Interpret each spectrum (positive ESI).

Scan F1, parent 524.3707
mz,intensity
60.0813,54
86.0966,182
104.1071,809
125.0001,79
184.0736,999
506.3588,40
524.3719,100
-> Level 3: LPC 18:0 | C26H54NO7P | [M+H]+. Observed at 412 s.
Peaks: 524.3719: precursor | 184.0736: C5H15NO4P+ | 125.0001: C2H6O4P+ | 104.1071: C5H14NO+ | 86.0966: C5H12N+ | 60.0813: C3H10N+

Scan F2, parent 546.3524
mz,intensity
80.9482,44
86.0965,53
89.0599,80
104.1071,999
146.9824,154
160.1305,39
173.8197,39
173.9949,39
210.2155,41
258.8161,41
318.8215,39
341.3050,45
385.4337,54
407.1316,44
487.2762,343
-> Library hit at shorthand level: LPC 18:0 | C26H54NO7P | [M+Na]+. Compound class: lysophosphatidylcholine. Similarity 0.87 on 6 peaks. Observed at 413 s.
Peaks: 341.3050: C21H41O3+ | 146.9824: C2H5NaO4P+ | 104.1071: C5H14NO+ | 86.0965: C5H12N+

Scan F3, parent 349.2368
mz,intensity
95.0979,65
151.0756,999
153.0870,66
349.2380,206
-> Composition C21H33O4+; not identified further. Confidence 0.91. Observed at 413 s.
Peaks: 349.2380: precursor | 151.0756: C9H11O2+ (loss of C12H22O2)

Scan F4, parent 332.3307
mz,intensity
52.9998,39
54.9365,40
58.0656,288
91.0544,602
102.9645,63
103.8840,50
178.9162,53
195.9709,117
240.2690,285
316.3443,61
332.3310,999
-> [M]+ of C23H42N: Benzyl-dimethyl-tetradecylammonium, CCCCCCCCCCCCCC[N+](C)(C)Cc1ccccc1, or an isomer much like it. Class: Benzene and substituted derivatives. Confidence 0.93. Observed at 414 s.
Candidates for C23H42N [M]+, with the chance of each: Benzyl-dimethyl-tetradecylammonium, CCCCCCCCCCCCCC[N+](C)(C)Cc1ccccc1, p=0.93 | something else, p=0.07
Peaks: 332.3310: precursor | 240.2690: C16H34N+ (loss of C7H8) | 91.0544: C7H7+ | 58.0656: C3H8N+

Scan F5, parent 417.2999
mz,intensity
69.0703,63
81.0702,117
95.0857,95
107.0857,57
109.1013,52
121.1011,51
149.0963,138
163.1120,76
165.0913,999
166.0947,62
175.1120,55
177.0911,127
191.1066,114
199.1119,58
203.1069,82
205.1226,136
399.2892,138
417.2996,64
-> Composition C26H41O4+; not identified further. Class: Prenol lipids. Confidence 1.00. Observed at 419 s.
Peaks: 417.2996: precursor | 399.2892: C26H39O3+ (loss of H2O) | 205.1226: C13H17O2+ | 203.1069: C13H15O2+ | 199.1119: C14H15O+ | 191.1066: C12H15O2+ | 177.0911: C11H13O2+ | 175.1120: C12H15O+ | 165.0913: C10H13O2+ | 163.1120: C11H15O+ | 149.0963: C10H13O+ | 121.1011: C9H13+ | 109.1013: C8H13+ | 107.0857: C8H11+ | 95.0857: C7H11+ | 81.0702: C6H9+ | 69.0703: C5H9+

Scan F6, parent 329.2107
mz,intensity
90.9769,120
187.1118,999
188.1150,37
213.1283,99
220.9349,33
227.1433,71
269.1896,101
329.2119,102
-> C21H29O3+; most likely C21H28O3 as [M+H]+. No structure assigned. Class: Prenol lipids. Confidence 0.97. Observed at 422 s.
Candidates for C21H28O3 [M+H]+, with the chance of each: methyl 7-oxodehydroabietate, COC(=O)C1(C)CCCC2(C)c3ccc(C(C)C)cc3C(=O)CC12, p=0.49 | COC(=O)C1(C)CCCC2(C)c3cc(O)c(C(C)C)cc3C=CC12, p=0.14 | C=C(C)c1cc(O)cc2c1CCC1C(C)(C(=O)OC)CCCC21C, p=0.06 | something else, p=0.31
Peaks: 329.2119: precursor | 269.1896: C19H25O+ (loss of C2H4O2) | 227.1433: C16H19O+ (loss of C5H10O2) | 213.1283: C15H17O+ (loss of C6H12O2) | 187.1118: C13H15O+ (loss of C8H14O2)

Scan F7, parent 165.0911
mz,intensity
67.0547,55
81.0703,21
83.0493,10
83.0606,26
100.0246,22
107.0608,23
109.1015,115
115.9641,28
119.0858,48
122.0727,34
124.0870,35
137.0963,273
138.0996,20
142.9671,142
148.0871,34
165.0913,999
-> Composition C10H13O2+; not identified further. May be an in-source fragment. Confidence 0.99. Observed at 425 s.
Peaks: 165.0913: precursor | 137.0963: C9H13O+ (loss of CO) | 122.0727: C8H10O+• | 119.0858: C9H11+ (loss of CH2O2) | 109.1015: C8H13+ (loss of C2O2) | 81.0703: C6H9+ (loss of C4H4O2) | 67.0547: C5H7+ (loss of C5H6O2)

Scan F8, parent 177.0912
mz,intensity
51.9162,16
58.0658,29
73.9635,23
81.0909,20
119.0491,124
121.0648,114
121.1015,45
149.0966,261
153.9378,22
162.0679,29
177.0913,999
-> Composition C11H13O2+; not identified further. Confidence 1.00. Observed at 426 s.
Peaks: 177.0913: precursor | 162.0679: C10H10O2+• | 149.0966: C10H13O+ (loss of CO) | 121.1015: C9H13+ (loss of C2O2) | 121.0648: C8H9O+ (loss of C3H4O) | 119.0491: C8H7O+ (loss of C3H6O)

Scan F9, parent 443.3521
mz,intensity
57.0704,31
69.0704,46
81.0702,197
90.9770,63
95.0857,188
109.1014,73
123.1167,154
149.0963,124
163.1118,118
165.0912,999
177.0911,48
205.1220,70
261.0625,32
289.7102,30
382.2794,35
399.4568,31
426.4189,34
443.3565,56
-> Composition C29H47O3+; not identified further. Class: Prenol lipids. Confidence 1.00. Observed at 426 s.
Peaks: 443.3565: precursor | 205.1220: C13H17O2+ | 177.0911: C11H13O2+ | 165.0912: C10H13O2+ | 163.1118: C11H15O+ | 149.0963: C10H13O+ | 123.1167: C9H15+ | 109.1014: C8H13+ | 95.0857: C7H11+ | 81.0702: C6H9+ | 69.0704: C5H9+

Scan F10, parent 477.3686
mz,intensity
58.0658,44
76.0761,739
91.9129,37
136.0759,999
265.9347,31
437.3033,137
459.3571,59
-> C28H49N2O4+; most likely C28H48N2O4 as [M+H]+. No structure assigned. Class: Carboxylic acids and derivatives. Confidence 0.99. Observed at 427 s.
Peaks: 459.3571: C28H47N2O3+ (loss of H2O) | 136.0759: C8H10NO+ | 76.0761: C3H10NO+ | 58.0658: C3H8N+

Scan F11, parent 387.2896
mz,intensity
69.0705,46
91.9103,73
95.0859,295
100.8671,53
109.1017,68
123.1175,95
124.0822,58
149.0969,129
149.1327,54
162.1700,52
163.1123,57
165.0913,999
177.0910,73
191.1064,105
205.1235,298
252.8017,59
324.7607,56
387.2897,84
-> Composition C25H39O3+; not identified further. Confidence 0.99. Observed at 427 s.
Peaks: 387.2897: precursor | 205.1235: C13H17O2+ (loss of C12H22O) | 191.1064: C12H15O2+ (loss of C13H24O) | 177.0910: C11H13O2+ | 165.0913: C10H13O2+ | 163.1123: C11H15O+ | 149.1327: C11H17+ | 149.0969: C10H13O+ | 123.1175: C9H15+ | 109.1017: C8H13+ | 95.0859: C7H11+ | 69.0705: C5H9+

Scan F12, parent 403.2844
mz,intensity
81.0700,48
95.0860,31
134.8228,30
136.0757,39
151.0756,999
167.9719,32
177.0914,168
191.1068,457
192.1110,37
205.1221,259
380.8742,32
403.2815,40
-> Composition C25H39O4+; not identified further. Confidence 1.00. Observed at 428 s.
Peaks: 403.2815: precursor | 205.1221: C13H17O2+ (loss of C12H22O2) | 191.1068: C12H15O2+ | 177.0914: C11H13O2+ | 151.0756: C9H11O2+ | 81.0700: C6H9+

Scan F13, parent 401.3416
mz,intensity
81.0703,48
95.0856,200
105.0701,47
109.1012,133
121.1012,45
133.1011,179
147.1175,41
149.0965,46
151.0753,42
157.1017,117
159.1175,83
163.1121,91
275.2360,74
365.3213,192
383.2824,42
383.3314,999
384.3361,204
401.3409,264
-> Composition C27H45O2+; not identified further. Class: Steroids and steroid derivatives. Confidence 1.00. Observed at 430 s.
Peaks: 401.3409: precursor | 383.3314: C27H43O+ (loss of H2O) | 365.3213: C27H41+ (loss of 2 H2O) | 163.1121: C11H15O+ | 159.1175: C12H15+ | 157.1017: C12H13+ | 151.0753: C9H11O2+ | 149.0965: C10H13O+ | 147.1175: C11H15+ | 133.1011: C10H13+ | 121.1012: C9H13+ | 109.1012: C8H13+ | 105.0701: C8H9+ | 95.0856: C7H11+ | 81.0703: C6H9+

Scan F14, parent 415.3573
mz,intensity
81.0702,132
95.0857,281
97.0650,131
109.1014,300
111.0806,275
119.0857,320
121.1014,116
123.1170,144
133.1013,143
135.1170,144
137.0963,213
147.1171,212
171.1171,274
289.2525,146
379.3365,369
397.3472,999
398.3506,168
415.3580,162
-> C28H47O2+; most likely C28H46O2 as [M+H]+. No structure assigned. Confidence 0.88. Observed at 442 s.
Peaks: 415.3580: precursor | 397.3472: C28H45O+ (loss of H2O) | 379.3365: C28H43+ (loss of 2 H2O) | 289.2525: C20H33O+ (loss of C8H14O) | 171.1171: C13H15+ | 147.1171: C11H15+ | 137.0963: C9H13O+ | 135.1170: C10H15+ | 133.1013: C10H13+ | 123.1170: C9H15+ | 121.1014: C9H13+ | 119.0857: C9H11+ | 111.0806: C7H11O+ | 109.1014: C8H13+ | 97.0650: C6H9O+ | 95.0857: C7H11+ | 81.0702: C6H9+

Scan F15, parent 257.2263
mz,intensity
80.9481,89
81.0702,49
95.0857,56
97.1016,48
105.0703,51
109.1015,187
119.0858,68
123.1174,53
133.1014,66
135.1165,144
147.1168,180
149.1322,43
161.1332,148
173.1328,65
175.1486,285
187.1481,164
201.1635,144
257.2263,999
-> Composition C19H29+; not identified further. Confidence 1.00. Observed at 450 s.
Peaks: 257.2263: precursor | 201.1635: C15H21+ (loss of C4H8) | 187.1481: C14H19+ (loss of C5H10) | 175.1486: C13H19+ (loss of C6H10) | 173.1328: C13H17+ (loss of C6H12) | 161.1332: C12H17+ (loss of C7H12) | 149.1322: C11H17+ (loss of C8H12) | 147.1168: C11H15+ (loss of C8H14) | 135.1165: C10H15+ (loss of C9H14) | 133.1014: C10H13+ (loss of C9H16) | 123.1174: C9H15+ (loss of C10H14) | 119.0858: C9H11+ (loss of C10H18) | 109.1015: C8H13+ (loss of C11H16) | 105.0703: C8H9+ (loss of C11H20) | 97.1016: C7H13+ (loss of C12H16) | 95.0857: C7H11+ (loss of C12H18) | 81.0702: C6H9+ (loss of C13H20)

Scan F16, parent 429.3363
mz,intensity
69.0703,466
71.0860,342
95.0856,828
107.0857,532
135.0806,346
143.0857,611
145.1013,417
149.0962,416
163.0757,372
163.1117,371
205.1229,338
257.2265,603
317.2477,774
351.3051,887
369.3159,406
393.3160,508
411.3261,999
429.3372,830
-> Composition C28H45O3+; not identified further. Confidence 1.00. Observed at 452 s.
Peaks: 429.3372: precursor | 411.3261: C28H43O2+ (loss of H2O) | 393.3160: C28H41O+ (loss of 2 H2O) | 369.3159: C26H41O+ (loss of C2H4O2) | 351.3051: C26H39+ (loss of C2H6O3) | 317.2477: C21H33O2+ (loss of C7H12O) | 257.2265: C19H29+ (loss of C9H16O3) | 205.1229: C13H17O2+ | 163.1117: C11H15O+ | 163.0757: C10H11O2+ | 149.0962: C10H13O+ | 145.1013: C11H13+ | 143.0857: C11H11+ | 135.0806: C9H11O+ | 107.0857: C8H11+ | 95.0856: C7H11+ | 71.0860: C5H11+ | 69.0703: C5H9+

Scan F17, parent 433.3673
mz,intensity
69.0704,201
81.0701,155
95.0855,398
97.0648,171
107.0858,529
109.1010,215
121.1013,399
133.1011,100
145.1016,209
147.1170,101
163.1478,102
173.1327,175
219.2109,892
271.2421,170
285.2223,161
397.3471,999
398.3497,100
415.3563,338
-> Composition C28H49O3+; not identified further. Confidence 0.99. Observed at 461 s.
Peaks: 415.3563: C28H47O2+ (loss of H2O) | 397.3471: C28H45O+ (loss of 2 H2O) | 271.2421: C20H31+ (loss of C8H18O3) | 219.2109: C16H27+ | 173.1327: C13H17+ | 163.1478: C12H19+ | 147.1170: C11H15+ | 145.1016: C11H13+ | 133.1011: C10H13+ | 121.1013: C9H13+ | 109.1010: C8H13+ | 107.0858: C8H11+ | 97.0648: C6H9O+ | 95.0855: C7H11+ | 81.0701: C6H9+ | 69.0704: C5H9+

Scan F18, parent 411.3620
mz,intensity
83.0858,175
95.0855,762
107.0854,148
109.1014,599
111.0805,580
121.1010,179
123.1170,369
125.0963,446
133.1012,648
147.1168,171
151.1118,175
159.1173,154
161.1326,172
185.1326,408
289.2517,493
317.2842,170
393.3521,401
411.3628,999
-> Composition C29H47O+; not identified further. Confidence 0.99. Observed at 463 s.
Peaks: 411.3628: precursor | 393.3521: C29H45+ (loss of H2O) | 317.2842: C22H37O+ (loss of C7H10) | 185.1326: C14H17+ | 161.1326: C12H17+ | 159.1173: C12H15+ | 151.1118: C10H15O+ | 147.1168: C11H15+ | 133.1012: C10H13+ | 125.0963: C8H13O+ | 123.1170: C9H15+ | 121.1010: C9H13+ | 111.0805: C7H11O+ | 109.1014: C8H13+ | 107.0854: C8H11+ | 95.0855: C7H11+ | 83.0858: C6H11+

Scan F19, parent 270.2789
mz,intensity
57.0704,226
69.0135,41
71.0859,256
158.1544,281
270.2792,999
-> C17H36NO+; most likely C17H35NO as [M+H]+. No structure assigned. Confidence 0.97. Observed at 471 s.
Candidates for C17H35NO [M+H]+, with the chance of each: N,N-bis(2-ethylhexyl)formamide, CCCCC(CC)CN(C=O)CC(CC)CCCC, p=0.28 | N,N-dioctylformamide, CCCCCCCCN(C=O)CCCCCCCC, p=0.06 | N-octylnonanamide, CCCCCCCCNC(=O)CCCCCCCC, p=0.04 | something else, p=0.62
Peaks: 270.2792: precursor | 158.1544: C9H20NO+ (loss of C8H16) | 71.0859: C5H11+ (loss of C12H25NO) | 57.0704: C4H9+

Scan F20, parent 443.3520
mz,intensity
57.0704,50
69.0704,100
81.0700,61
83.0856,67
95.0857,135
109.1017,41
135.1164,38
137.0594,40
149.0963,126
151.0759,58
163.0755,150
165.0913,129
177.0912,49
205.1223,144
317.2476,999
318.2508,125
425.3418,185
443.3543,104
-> Composition C29H47O3+; not identified further. Confidence 1.00. Observed at 473 s.
Peaks: 443.3543: precursor | 425.3418: C29H45O2+ (loss of H2O) | 317.2476: C21H33O2+ (loss of C8H14O) | 205.1223: C13H17O2+ | 177.0912: C11H13O2+ | 165.0913: C10H13O2+ | 163.0755: C10H11O2+ | 151.0759: C9H11O2+ | 149.0963: C10H13O+ | 137.0594: C8H9O2+ | 109.1017: C8H13+ | 95.0857: C7H11+ | 83.0856: C6H11+ | 81.0700: C6H9+ | 69.0704: C5H9+ | 57.0704: C4H9+

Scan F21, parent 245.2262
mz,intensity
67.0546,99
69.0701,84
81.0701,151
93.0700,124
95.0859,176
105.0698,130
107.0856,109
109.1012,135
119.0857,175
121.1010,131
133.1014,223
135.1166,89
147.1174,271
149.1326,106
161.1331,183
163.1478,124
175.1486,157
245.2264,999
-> Composition C18H29+; not identified further. Confidence 1.00. Observed at 474 s.
Peaks: 245.2264: precursor | 175.1486: C13H19+ (loss of C5H10) | 163.1478: C12H19+ (loss of C6H10) | 161.1331: C12H17+ (loss of C6H12) | 149.1326: C11H17+ (loss of C7H12) | 147.1174: C11H15+ (loss of C7H14) | 135.1166: C10H15+ (loss of C8H14) | 133.1014: C10H13+ (loss of C8H16) | 121.1010: C9H13+ (loss of C9H16) | 119.0857: C9H11+ (loss of C9H18) | 109.1012: C8H13+ (loss of C10H16) | 107.0856: C8H11+ (loss of C10H18) | 105.0698: C8H9+ (loss of C10H20) | 95.0859: C7H11+ (loss of C11H18) | 93.0700: C7H9+ (loss of C11H20) | 81.0701: C6H9+ (loss of C12H20) | 69.0701: C5H9+ (loss of C13H20) | 67.0546: C5H7+ (loss of C13H22)

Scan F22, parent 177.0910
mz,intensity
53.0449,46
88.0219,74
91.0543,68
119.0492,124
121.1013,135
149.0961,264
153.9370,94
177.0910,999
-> Composition C11H13O2+; not identified further. Confidence 0.99. Observed at 479 s.
Peaks: 177.0910: precursor | 149.0961: C10H13O+ (loss of CO) | 121.1013: C9H13+ (loss of C2O2) | 119.0492: C8H7O+ (loss of C3H6O) | 91.0543: C7H7+ (loss of C4H6O2)

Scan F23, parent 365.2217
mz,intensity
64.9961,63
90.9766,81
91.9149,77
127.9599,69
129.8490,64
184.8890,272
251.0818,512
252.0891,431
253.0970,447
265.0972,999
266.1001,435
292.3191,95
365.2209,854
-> C23H29N2O2+; most likely C23H28N2O2 as [M+H]+. No structure assigned. Class: Anthracenes. Confidence 0.97. Observed at 506 s.
Candidates for C23H28N2O2 [M+H]+, with the chance of each: 1-(methylamino)-4-(octylamino)anthracene-9,10-dione, CCCCCCCCNc1ccc(NC)c2c1C(=O)c1ccccc1C2=O, p=0.47 | 1-(2-ethylhexylamino)-4-(methylamino)anthracene-9,10-dione, CCCCC(CC)CNc1ccc(NC)c2c1C(=O)c1ccccc1C2=O, p=0.18 | something else, p=0.35
Peaks: 365.2209: precursor | 265.0972: C16H13N2O2+ (loss of C7H16) | 253.0970: C15H13N2O2+ (loss of C8H16) | 252.0891: C15H12N2O2+• | 251.0818: C15H11N2O2+ (loss of C8H18)

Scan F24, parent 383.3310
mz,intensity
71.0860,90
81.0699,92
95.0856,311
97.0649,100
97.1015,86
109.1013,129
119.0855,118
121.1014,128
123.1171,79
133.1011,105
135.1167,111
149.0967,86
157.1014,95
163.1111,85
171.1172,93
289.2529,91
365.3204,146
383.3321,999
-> Composition C27H43O+; not identified further. Class: Steroids and steroid derivatives. Confidence 1.00. Observed at 508 s.
Peaks: 383.3321: precursor | 365.3204: C27H41+ (loss of H2O) | 289.2529: C20H33O+ (loss of C7H10) | 171.1172: C13H15+ | 163.1111: C11H15O+ | 157.1014: C12H13+ | 149.0967: C10H13O+ | 135.1167: C10H15+ | 133.1011: C10H13+ | 123.1171: C9H15+ | 121.1014: C9H13+ | 119.0855: C9H11+ | 109.1013: C8H13+ | 97.1015: C7H13+ | 97.0649: C6H9O+ | 95.0856: C7H11+ | 81.0699: C6H9+ | 71.0860: C5H11+

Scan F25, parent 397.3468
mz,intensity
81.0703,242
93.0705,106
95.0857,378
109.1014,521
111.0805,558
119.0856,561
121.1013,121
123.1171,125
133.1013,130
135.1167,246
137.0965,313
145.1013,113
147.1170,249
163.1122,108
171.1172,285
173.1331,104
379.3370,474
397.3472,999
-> Composition C28H45O+; not identified further. Class: Steroids and steroid derivatives. Confidence 1.00. Observed at 531 s.
Peaks: 397.3472: precursor | 379.3370: C28H43+ (loss of H2O) | 173.1331: C13H17+ | 171.1172: C13H15+ | 163.1122: C11H15O+ | 147.1170: C11H15+ | 145.1013: C11H13+ | 137.0965: C9H13O+ | 135.1167: C10H15+ | 133.1013: C10H13+ | 123.1171: C9H15+ | 121.1013: C9H13+ | 119.0856: C9H11+ | 111.0805: C7H11O+ | 109.1014: C8H13+ | 95.0857: C7H11+ | 93.0705: C7H9+ | 81.0703: C6H9+

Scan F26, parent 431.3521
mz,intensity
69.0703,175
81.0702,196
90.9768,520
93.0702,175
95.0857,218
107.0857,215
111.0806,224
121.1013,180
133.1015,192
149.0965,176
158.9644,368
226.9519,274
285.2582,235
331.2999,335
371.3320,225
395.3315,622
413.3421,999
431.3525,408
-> Composition C28H47O3+; not identified further. Class: Steroids and steroid derivatives. Confidence 1.00. Observed at 534 s.
Peaks: 431.3525: precursor | 413.3421: C28H45O2+ (loss of H2O) | 395.3315: C28H43O+ (loss of 2 H2O) | 371.3320: C26H43O+ (loss of C2H4O2) | 331.2999: C23H39O+ (loss of C5H8O2) | 285.2582: C21H33+ (loss of C7H14O3) | 149.0965: C10H13O+ | 133.1015: C10H13+ | 121.1013: C9H13+ | 111.0806: C7H11O+ | 107.0857: C8H11+ | 95.0857: C7H11+ | 93.0702: C7H9+ | 81.0702: C6H9+ | 69.0703: C5H9+

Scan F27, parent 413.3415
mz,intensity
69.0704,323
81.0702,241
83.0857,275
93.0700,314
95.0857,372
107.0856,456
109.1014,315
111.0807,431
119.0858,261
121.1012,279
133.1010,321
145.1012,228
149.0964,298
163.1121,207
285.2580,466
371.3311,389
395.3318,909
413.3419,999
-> Composition C28H45O2+; not identified further. Class: Steroids and steroid derivatives. Confidence 1.00. Observed at 534 s.
Peaks: 413.3419: precursor | 395.3318: C28H43O+ (loss of H2O) | 371.3311: C26H43O+ (loss of C2H2O) | 285.2580: C21H33+ (loss of C7H12O2) | 163.1121: C11H15O+ | 149.0964: C10H13O+ | 145.1012: C11H13+ | 133.1010: C10H13+ | 121.1012: C9H13+ | 119.0858: C9H11+ | 111.0807: C7H11O+ | 109.1014: C8H13+ | 107.0856: C8H11+ | 95.0857: C7H11+ | 93.0700: C7H9+ | 83.0857: C6H11+ | 81.0702: C6H9+ | 69.0704: C5H9+

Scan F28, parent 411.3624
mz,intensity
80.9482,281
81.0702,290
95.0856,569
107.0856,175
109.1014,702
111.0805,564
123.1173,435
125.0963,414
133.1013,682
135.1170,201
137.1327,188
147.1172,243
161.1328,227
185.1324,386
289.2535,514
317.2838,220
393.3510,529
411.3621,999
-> Composition C29H47O+; not identified further. Confidence 0.99. Observed at 537 s.
Peaks: 411.3621: precursor | 393.3510: C29H45+ (loss of H2O) | 317.2838: C22H37O+ (loss of C7H10) | 289.2535: C20H33O+ (loss of C9H14) | 185.1324: C14H17+ | 161.1328: C12H17+ | 147.1172: C11H15+ | 137.1327: C10H17+ | 135.1170: C10H15+ | 133.1013: C10H13+ | 125.0963: C8H13O+ | 123.1173: C9H15+ | 111.0805: C7H11O+ | 109.1014: C8H13+ | 107.0856: C8H11+ | 95.0856: C7H11+ | 81.0702: C6H9+

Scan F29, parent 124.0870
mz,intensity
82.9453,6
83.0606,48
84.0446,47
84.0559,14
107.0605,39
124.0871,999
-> Composition C6H10N3+; not identified further. Confidence 1.00. Observed at 559 s.
Peaks: 124.0871: precursor | 107.0605: C6H7N2+ (loss of NH3) | 84.0559: C3H6N3+ (loss of C3H4) | 83.0606: C4H7N2+ (loss of C2H3N)

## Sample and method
Organism: Rattus norvegicus
Instrument: Q Exactive
Preparation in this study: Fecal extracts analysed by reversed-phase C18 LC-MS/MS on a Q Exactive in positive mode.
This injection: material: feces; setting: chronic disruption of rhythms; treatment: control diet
Dataset: ONR Primary - Rat - fecal
